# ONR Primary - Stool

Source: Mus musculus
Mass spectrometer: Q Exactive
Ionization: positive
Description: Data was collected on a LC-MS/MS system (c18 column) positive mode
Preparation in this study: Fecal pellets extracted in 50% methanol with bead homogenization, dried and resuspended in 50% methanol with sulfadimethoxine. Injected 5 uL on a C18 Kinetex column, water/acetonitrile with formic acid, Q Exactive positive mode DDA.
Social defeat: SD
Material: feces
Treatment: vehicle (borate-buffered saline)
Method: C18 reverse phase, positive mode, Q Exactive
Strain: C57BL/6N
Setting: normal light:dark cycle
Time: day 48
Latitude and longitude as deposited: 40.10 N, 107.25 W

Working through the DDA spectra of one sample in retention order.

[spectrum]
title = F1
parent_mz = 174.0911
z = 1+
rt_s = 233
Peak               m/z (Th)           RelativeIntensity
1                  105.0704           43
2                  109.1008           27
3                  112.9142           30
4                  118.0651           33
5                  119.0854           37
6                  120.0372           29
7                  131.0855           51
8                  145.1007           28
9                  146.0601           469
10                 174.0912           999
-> Ion formula C11H12NO+; adduct and structure open.
Peak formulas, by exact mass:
  m/z 174.0912 C11H12NO+ (precursor)
  m/z 146.0601 C9H8NO+ loss of C2H4
  m/z 131.0855 C10H11+ loss of HNCO
  m/z 119.0854 C9H11+ loss of C2HNO
  m/z 118.0651 C8H8N+ loss of C3H4O
  m/z 105.0704 C8H9+ loss of C3H3NO

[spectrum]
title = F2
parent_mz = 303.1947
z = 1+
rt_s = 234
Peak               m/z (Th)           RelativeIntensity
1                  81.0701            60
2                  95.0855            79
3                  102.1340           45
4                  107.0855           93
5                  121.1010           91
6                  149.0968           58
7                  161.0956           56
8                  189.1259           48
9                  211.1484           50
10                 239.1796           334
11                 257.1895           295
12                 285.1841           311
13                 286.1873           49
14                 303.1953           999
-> Likely formula C19H26O3 ([M+H]+, ion C19H27O3+).
Peak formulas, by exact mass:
  m/z 303.1953 C19H27O3+ (precursor)
  m/z 285.1841 C19H25O2+ loss of H2O
  m/z 257.1895 C18H25O+ loss of CH2O2
  m/z 239.1796 C18H23+ loss of CH2O2 + H2O
  m/z 211.1484 C16H19+ loss of C3H8O3
  m/z 161.0956 C11H13O+ loss of C8H14O2
  m/z 149.0968 C10H13O+ loss of C9H14O2
  m/z 121.1010 C9H13+ loss of C10H14O3
  m/z 107.0855 C8H11+ loss of C11H16O3
  m/z 95.0855 C7H11+
  m/z 81.0701 C6H9+

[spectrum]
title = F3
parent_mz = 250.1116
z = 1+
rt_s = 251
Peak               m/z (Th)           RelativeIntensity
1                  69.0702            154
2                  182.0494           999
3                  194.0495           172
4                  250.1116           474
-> Likely formula C11H15N5S ([M+H]+, ion C11H16N5S+).
Peak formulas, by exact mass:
  m/z 250.1116 C11H16N5S+ (precursor)
  m/z 194.0495 C7H8N5S+ loss of C4H8
  m/z 182.0494 C6H8N5S+ loss of C5H8
  m/z 69.0702 C5H9+ loss of C6H7N5S
Ranked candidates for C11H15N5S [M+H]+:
  N-(3-methylbut-2-enyl)-2-methylsulfanyl-7H-purin-6-amine, CSc1nc(NCC=C(C)C)c2[nH]cnc2n1 0.22
  none of these 0.78

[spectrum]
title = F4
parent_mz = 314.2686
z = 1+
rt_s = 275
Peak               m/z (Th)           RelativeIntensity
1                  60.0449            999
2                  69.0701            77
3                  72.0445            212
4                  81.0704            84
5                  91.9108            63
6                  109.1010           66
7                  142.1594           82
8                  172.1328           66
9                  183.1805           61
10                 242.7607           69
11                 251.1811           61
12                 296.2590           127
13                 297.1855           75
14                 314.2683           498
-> Ion formula C18H36NO3+; adduct and structure open.
Peak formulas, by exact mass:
  m/z 314.2683 C18H36NO3+ (precursor)
  m/z 296.2590 C18H34NO2+ loss of H2O
  m/z 172.1328 C9H18NO2+ loss of C9H18O
  m/z 142.1594 C9H20N+ loss of C9H16O3
  m/z 109.1010 C8H13+
  m/z 81.0704 C6H9+
  m/z 72.0445 C3H6NO+
  m/z 69.0701 C5H9+
  m/z 60.0449 C2H6NO+

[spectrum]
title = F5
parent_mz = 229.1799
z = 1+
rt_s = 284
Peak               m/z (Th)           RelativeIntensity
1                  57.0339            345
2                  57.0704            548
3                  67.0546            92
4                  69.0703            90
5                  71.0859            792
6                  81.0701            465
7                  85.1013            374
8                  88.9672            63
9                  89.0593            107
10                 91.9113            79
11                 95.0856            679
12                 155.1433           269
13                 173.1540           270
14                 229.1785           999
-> [M+H-H2O]+ of MG 10:0, C13H26O4.
Peak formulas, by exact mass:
  m/z 229.1785 C13H25O3+ (precursor)
  m/z 173.1540 C10H21O2+ loss of C3H4O
  m/z 155.1433 C10H19O+ loss of C3H6O2
  m/z 95.0856 C7H11+ loss of C6H14O3
  m/z 85.1013 C6H13+ loss of C7H12O3
  m/z 81.0701 C6H9+ loss of C7H16O3
  m/z 71.0859 C5H11+ loss of C8H14O3
  m/z 69.0703 C5H9+ loss of C8H16O3
  m/z 67.0546 C5H7+ loss of C8H18O3
  m/z 57.0704 C4H9+ loss of C9H16O3
  m/z 57.0339 C3H5O+ loss of C10H20O2

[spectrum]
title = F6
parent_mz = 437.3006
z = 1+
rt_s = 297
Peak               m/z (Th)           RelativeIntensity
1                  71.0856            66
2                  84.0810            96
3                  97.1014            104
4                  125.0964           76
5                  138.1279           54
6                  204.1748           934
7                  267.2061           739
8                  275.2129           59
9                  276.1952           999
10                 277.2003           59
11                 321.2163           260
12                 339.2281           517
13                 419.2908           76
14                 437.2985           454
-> Ion formula C24H41N2O5+; adduct and structure open.
Peak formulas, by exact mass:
  m/z 437.2985 C24H41N2O5+ (precursor)
  m/z 419.2908 C24H39N2O4+ loss of H2O
  m/z 339.2281 C18H31N2O4+ loss of C6H10O
  m/z 321.2163 C18H29N2O3+ loss of C6H12O2
  m/z 276.1952 C17H26NO2+ loss of C7H15NO3
  m/z 275.2129 C17H27N2O+ loss of C7H14O4
  m/z 267.2061 C15H27N2O2+ loss of C9H14O3
  m/z 204.1748 C14H22N+
  m/z 138.1279 C9H16N+
  m/z 125.0964 C8H13O+
  m/z 97.1014 C7H13+
  m/z 84.0810 C5H10N+
  m/z 71.0856 C5H11+

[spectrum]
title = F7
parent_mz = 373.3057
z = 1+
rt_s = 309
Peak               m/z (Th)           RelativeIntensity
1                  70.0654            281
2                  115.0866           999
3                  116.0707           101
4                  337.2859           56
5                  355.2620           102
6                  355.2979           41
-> Likely formula C20H40N2O4 ([M+H]+, ion C20H41N2O4+). Likely class: Carboxylic acids and derivatives.
Peak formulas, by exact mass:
  m/z 337.2859 C20H37N2O2+ loss of 2 H2O
  m/z 116.0707 C5H10NO2+
  m/z 115.0866 C5H11N2O+
  m/z 70.0654 C4H8N+

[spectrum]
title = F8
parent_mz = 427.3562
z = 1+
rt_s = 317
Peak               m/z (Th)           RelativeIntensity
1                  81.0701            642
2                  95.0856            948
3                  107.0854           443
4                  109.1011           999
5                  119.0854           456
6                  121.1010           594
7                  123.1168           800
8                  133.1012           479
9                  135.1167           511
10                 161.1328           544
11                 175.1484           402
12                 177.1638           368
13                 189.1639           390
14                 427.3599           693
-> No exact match. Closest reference: Protopanaxadiol, CC(C)=CCCC(C)(O)C1CCC2(C)C1C(O)CC1C3(C)CCC(O)C(C)(C)C3CCC12C ([M+H-H2O]+ 443.3884), shifted by -16.0313 (-CH4). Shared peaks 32, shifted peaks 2. That gives C29H47O2+. The scaffold is a hypothesis.
Peak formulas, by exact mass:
  m/z 427.3599 C29H47O2+ (precursor)
  m/z 189.1639 C14H21+
  m/z 177.1638 C13H21+
  m/z 175.1484 C13H19+
  m/z 161.1328 C12H17+
  m/z 135.1167 C10H15+
  m/z 133.1012 C10H13+
  m/z 123.1168 C9H15+
  m/z 121.1010 C9H13+
  m/z 119.0854 C9H11+
  m/z 109.1011 C8H13+
  m/z 107.0854 C8H11+
  m/z 95.0856 C7H11+
  m/z 81.0701 C6H9+

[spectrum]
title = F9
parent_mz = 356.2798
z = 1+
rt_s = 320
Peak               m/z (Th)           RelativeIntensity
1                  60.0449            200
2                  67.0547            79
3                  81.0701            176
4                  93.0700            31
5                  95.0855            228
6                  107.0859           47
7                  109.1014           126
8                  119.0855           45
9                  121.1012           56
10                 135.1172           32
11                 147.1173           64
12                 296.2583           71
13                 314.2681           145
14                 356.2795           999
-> Ion formula C20H38NO4+; adduct and structure open.
Peak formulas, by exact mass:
  m/z 356.2795 C20H38NO4+ (precursor)
  m/z 314.2681 C18H36NO3+ loss of C2H2O
  m/z 296.2583 C18H34NO2+ loss of C2H4O2
  m/z 147.1173 C11H15+
  m/z 135.1172 C10H15+
  m/z 121.1012 C9H13+
  m/z 119.0855 C9H11+
  m/z 109.1014 C8H13+
  m/z 107.0859 C8H11+
  m/z 95.0855 C7H11+
  m/z 93.0700 C7H9+
  m/z 81.0701 C6H9+
  m/z 67.0547 C5H7+
  m/z 60.0449 C2H6NO+

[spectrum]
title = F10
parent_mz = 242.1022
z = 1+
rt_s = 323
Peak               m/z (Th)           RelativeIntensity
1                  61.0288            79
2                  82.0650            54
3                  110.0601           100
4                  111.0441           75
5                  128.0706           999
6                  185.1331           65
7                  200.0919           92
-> Ion formula C11H16NO5+; adduct and structure open.
Peak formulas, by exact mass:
  m/z 200.0919 C9H14NO4+ loss of C2H2O
  m/z 128.0706 C6H10NO2+ loss of C5H6O3
  m/z 111.0441 C6H7O2+ loss of C5H9NO3
  m/z 110.0601 C6H8NO+ loss of C5H8O4
  m/z 82.0650 C5H8N+ loss of C6H8O5
  m/z 61.0288 C2H5O2+ loss of C9H11NO3

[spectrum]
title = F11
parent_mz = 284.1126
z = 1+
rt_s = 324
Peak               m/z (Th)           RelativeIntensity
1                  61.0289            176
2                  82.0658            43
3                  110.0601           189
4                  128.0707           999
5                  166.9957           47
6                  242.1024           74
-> Tentative composition C13H18NO6+.
Peak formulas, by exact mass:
  m/z 242.1024 C11H16NO5+ loss of C2H2O
  m/z 128.0707 C6H10NO2+ loss of C7H8O4
  m/z 110.0601 C6H8NO+ loss of C7H10O5
  m/z 82.0658 C5H8N+
  m/z 61.0289 C2H5O2+

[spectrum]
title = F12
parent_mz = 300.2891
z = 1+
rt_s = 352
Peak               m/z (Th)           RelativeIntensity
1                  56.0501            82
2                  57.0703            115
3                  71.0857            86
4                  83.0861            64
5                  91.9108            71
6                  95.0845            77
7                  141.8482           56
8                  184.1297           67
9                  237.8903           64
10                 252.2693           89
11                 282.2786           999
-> Ion formula C18H38NO2+; adduct and structure open.
Peak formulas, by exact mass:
  m/z 282.2786 C18H36NO+ loss of H2O
  m/z 252.2693 C17H34N+ loss of CH4O2
  m/z 83.0861 C6H11+
  m/z 71.0857 C5H11+
  m/z 57.0703 C4H9+
  m/z 56.0501 C3H6N+

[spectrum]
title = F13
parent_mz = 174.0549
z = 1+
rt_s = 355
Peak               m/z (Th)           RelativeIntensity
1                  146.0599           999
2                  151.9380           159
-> Likely formula C10H7NO2 ([M+H]+, ion C10H8NO2+).
Peak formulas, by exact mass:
  m/z 146.0599 C9H8NO+ loss of CO
Ranked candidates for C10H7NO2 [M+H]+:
  2-quinolinecarboxylic acid, O=C(O)c1ccc2ccccc2n1 0.11
  N-Phenylmaleimide, O=C1C=CC(=O)N1c1ccccc1 0.04
  none of these 0.85

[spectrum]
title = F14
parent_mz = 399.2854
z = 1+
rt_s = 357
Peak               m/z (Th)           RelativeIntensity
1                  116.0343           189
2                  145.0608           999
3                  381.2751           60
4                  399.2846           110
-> Ion formula C21H39N2O5+; adduct and structure open. Likely class: Carboxylic acids and derivatives.
Peak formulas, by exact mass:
  m/z 399.2846 C21H39N2O5+ (precursor)
  m/z 381.2751 C21H37N2O4+ loss of H2O
  m/z 145.0608 C5H9N2O3+
  m/z 116.0343 C4H6NO3+

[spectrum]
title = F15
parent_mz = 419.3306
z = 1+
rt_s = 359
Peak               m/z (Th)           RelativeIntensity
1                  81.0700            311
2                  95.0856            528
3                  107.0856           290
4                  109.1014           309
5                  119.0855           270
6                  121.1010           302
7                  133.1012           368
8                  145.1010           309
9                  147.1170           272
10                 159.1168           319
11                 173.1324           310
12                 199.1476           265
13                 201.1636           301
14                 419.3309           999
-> Tentative composition C30H43O+.
Peak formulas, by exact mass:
  m/z 419.3309 C30H43O+ (precursor)
  m/z 201.1636 C15H21+
  m/z 199.1476 C15H19+
  m/z 173.1324 C13H17+
  m/z 159.1168 C12H15+
  m/z 147.1170 C11H15+
  m/z 145.1010 C11H13+
  m/z 133.1012 C10H13+
  m/z 121.1010 C9H13+
  m/z 119.0855 C9H11+
  m/z 109.1014 C8H13+
  m/z 107.0856 C8H11+
  m/z 95.0856 C7H11+
  m/z 81.0700 C6H9+

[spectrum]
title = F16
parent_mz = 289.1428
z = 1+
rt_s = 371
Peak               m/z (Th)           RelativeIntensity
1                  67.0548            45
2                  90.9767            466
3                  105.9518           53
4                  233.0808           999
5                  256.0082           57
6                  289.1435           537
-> Ion formula C17H21O4+; adduct and structure open.
Peak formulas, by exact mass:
  m/z 289.1435 C17H21O4+ (precursor)
  m/z 233.0808 C13H13O4+ loss of C4H8
  m/z 67.0548 C5H7+
Ranked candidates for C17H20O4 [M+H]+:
  CCCc1cc(=O)oc2cc(O)c3c(c12)OC(C)(C)CC3 0.07
  CCc1cc(=O)oc2c3c(cc(OC)c12)OC(C)(C)CC3 0.05
  2,6-dimethoxy-5-methyl-3-(3-methylbut-2-enyl)chromen-4-one, COc1ccc2oc(OC)c(CC=C(C)C)c(=O)c2c1C 0.04
  none of these 0.84

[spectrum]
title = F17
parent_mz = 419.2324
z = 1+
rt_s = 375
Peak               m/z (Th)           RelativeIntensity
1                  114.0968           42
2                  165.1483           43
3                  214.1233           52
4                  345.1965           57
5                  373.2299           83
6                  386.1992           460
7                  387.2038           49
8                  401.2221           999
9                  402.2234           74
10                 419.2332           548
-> Ion formula C26H31N2O3+; adduct and structure open.
Peak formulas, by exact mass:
  m/z 419.2332 C26H31N2O3+ (precursor)
  m/z 401.2221 C26H29N2O2+ loss of H2O
  m/z 386.1992 C25H26N2O2+•
  m/z 345.1965 C23H25N2O+ loss of C3H6O2
  m/z 214.1233 C14H16NO+

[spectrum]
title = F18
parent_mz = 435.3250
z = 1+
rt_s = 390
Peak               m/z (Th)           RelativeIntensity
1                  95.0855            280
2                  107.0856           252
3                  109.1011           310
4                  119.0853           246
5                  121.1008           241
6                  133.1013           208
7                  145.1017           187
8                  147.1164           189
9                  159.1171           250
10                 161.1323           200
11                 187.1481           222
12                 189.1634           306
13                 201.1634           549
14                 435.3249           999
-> Ion formula C30H43O2+; adduct and structure open.
Peak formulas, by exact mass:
  m/z 435.3249 C30H43O2+ (precursor)
  m/z 201.1634 C15H21+
  m/z 189.1634 C14H21+
  m/z 187.1481 C14H19+
  m/z 161.1323 C12H17+
  m/z 159.1171 C12H15+
  m/z 147.1164 C11H15+
  m/z 145.1017 C11H13+
  m/z 133.1013 C10H13+
  m/z 121.1008 C9H13+
  m/z 119.0853 C9H11+
  m/z 109.1011 C8H13+
  m/z 107.0856 C8H11+
  m/z 95.0855 C7H11+

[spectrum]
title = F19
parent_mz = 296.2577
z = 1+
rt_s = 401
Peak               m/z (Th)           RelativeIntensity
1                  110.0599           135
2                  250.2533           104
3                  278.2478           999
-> Likely formula C18H33NO2 ([M+H]+, ion C18H34NO2+).
Peak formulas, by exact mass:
  m/z 278.2478 C18H32NO+ loss of H2O
  m/z 250.2533 C17H32N+ loss of CH2O2
  m/z 110.0599 C6H8NO+ loss of C12H26O

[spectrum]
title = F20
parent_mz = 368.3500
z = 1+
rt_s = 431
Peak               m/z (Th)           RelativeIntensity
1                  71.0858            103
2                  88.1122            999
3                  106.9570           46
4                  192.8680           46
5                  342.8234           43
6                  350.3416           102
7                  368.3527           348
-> Likely formula C23H45NO2 ([M+H]+, ion C23H46NO2+).
Peak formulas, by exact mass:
  m/z 368.3527 C23H46NO2+ (precursor)
  m/z 350.3416 C23H44NO+ loss of H2O
  m/z 88.1122 C5H14N+
  m/z 71.0858 C5H11+

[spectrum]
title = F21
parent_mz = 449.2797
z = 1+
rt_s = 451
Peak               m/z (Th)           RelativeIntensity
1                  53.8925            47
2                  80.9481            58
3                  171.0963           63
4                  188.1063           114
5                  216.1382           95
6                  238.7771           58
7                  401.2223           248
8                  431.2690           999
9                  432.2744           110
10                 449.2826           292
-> Ion formula C28H37N2O3+; adduct and structure open.
Peak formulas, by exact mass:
  m/z 449.2826 C28H37N2O3+ (precursor)
  m/z 431.2690 C28H35N2O2+ loss of H2O
  m/z 401.2223 C26H29N2O2+ loss of C2H8O
  m/z 216.1382 C14H18NO+
  m/z 188.1063 C12H14NO+

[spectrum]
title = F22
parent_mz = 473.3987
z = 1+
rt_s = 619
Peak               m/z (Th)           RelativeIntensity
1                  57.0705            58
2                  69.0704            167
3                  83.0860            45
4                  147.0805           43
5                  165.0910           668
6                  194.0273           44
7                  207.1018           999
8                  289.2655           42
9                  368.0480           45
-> Likely formula C31H52O3 ([M+H]+, ion C31H53O3+).
Peak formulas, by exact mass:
  m/z 207.1018 C12H15O3+
  m/z 165.0910 C10H13O2+
  m/z 147.0805 C10H11O+
  m/z 83.0860 C6H11+
  m/z 69.0704 C5H9+
  m/z 57.0705 C4H9+
Ranked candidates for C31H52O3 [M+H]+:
  alpha-TOCHOPHERYL ACETATE, CC(=O)Oc1c(C)c(C)c2c(c1C)CCC(C)(CCCC(C)CCCC(C)CCCC(C)C)O2 0.17
  CCC1COc2c(C)c(C)c(OC(C)=O)c(C)c2C1CCC(C)CCCC(C)CCCC(C)C 0.05
  CC(=O)Oc1c(C)c(C)c2c(c1C)CC(C)(C)C(CCC(C)CCCC(C)CCCC(C)C)O2 0.05
  CCCCCCCCCCCCCCCCC1(C)CCc2c(C)c(OC(C)=O)c(C)c(C)c2O1 0.04
  Cc1c(C)c2c(c(C)c1OCC=O)CCC(C)(CCCC(C)CCCC(C)CCCC(C)C)O2 0.04
  none of these 0.65

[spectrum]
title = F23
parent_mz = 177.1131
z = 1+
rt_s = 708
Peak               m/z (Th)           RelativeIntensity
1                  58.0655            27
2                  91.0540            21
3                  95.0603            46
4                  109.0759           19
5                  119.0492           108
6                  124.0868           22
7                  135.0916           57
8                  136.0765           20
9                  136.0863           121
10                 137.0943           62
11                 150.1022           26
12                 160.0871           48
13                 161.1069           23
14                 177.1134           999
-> Ion formula C9H13N4+; adduct and structure open.
Peak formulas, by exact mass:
  m/z 177.1134 C9H13N4+ (precursor)
  m/z 160.0871 C9H10N3+ loss of NH3
  m/z 150.1022 C8H12N3+ loss of HCN
  m/z 137.0943 C7H11N3+•
  m/z 136.0863 C7H10N3+ loss of C2H3N
  m/z 135.0916 C8H11N2+ loss of CH2N2
  m/z 124.0868 C6H10N3+ loss of C3H3N
  m/z 109.0759 C6H9N2+ loss of C3H4N2
  m/z 95.0603 C5H7N2+ loss of C4H6N2
  m/z 91.0540 C7H7+ loss of C2H6N4
  m/z 58.0655 C3H8N+ loss of C6H5N3
